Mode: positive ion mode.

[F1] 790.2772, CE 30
mz=175.039, RelativeIntensity=12.4, id=C10H7O3+ | mz=207.066, RelativeIntensity=100.0, id=C11H11O4+ | mz=225.076, RelativeIntensity=64.9, id=C11H13O5+
Assignment: Ion C34H48NO20+, likely [M+NH4]+ of C34H44O20; structure open. tR 2.9 min.

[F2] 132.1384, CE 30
mz=58.065, RelativeIntensity=1.7, id=C3H8N+ (loss of C4H10O) | mz=60.081, RelativeIntensity=0.5, id=C3H10N+ (loss of C4H8O) | mz=72.081, RelativeIntensity=8.5, id=C4H10N+ (loss of C3H8O) | mz=86.097, RelativeIntensity=5.0, id=C5H12N+ (loss of C2H6O) | mz=88.112, RelativeIntensity=10.1, id=C5H14N+ (loss of C2H4O) | mz=102.092, RelativeIntensity=1.8, id=C5H12NO+ (loss of C2H6) | mz=104.107, RelativeIntensity=1.9, id=C5H14NO+ (loss of C2H4) | mz=132.138, RelativeIntensity=100.0, id=precursor
Assignment: Composition C7H18NO+; not identified further. tR 2.8 min.

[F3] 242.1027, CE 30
mz=57.034, RelativeIntensity=4.8, id=C3H5O+ | mz=89.023, RelativeIntensity=2.1 | mz=101.023, RelativeIntensity=4.8, id=C4H5O3+ | mz=115.039, RelativeIntensity=12.1, id=C5H7O3+ | mz=119.049, RelativeIntensity=5.2, id=C8H7O+ | mz=129.018, RelativeIntensity=14.1, id=C5H5O4+ | mz=143.034, RelativeIntensity=10.8, id=C6H7O4+ (loss of C5H9NO) | mz=147.044, RelativeIntensity=8.3, id=C9H7O2+ coumaroyl acylium | mz=157.014, RelativeIntensity=10.6, id=C6H5O5+ (loss of C5H11N) | mz=161.045, RelativeIntensity=15.3, id=C6H9O5+ (loss of C5H7N) | mz=175.039, RelativeIntensity=39.7, id=C10H7O3+ (loss of CH9NO2) | mz=189.040, RelativeIntensity=42.5 | mz=192.042, RelativeIntensity=6.3 | mz=207.066, RelativeIntensity=100.0, id=C11H11O4+ (loss of H2O + NH3) | mz=225.076, RelativeIntensity=10.3, id=C11H13O5+ (loss of NH3)
Assignment: Best structure, with high confidence: Sinapic acid, COc1cc(C=CC(=O)O)cc(OC)c1O (C11H12O5, [M+NH4]+). tR 3.0 min.
Chance of each structure for C11H12O5 [M+NH4]+: Sinapic acid, COc1cc(C=CC(=O)O)cc(OC)c1O: 0.91; 3-(3-hydroxy-4,5-dimethoxyphenyl)prop-2-enoic acid, COc1cc(C=CC(=O)O)cc(O)c1OC: 0.05; something else: 0.04

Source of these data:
Species: Arabidopsis thaliana
MS platform: Thermo Q Exactive HF hybrid Orbitrap
Method: HILIC amide, positive mode
Material: plant tissue
Data set: Arabidopsis Nit1 knockout metabolomics
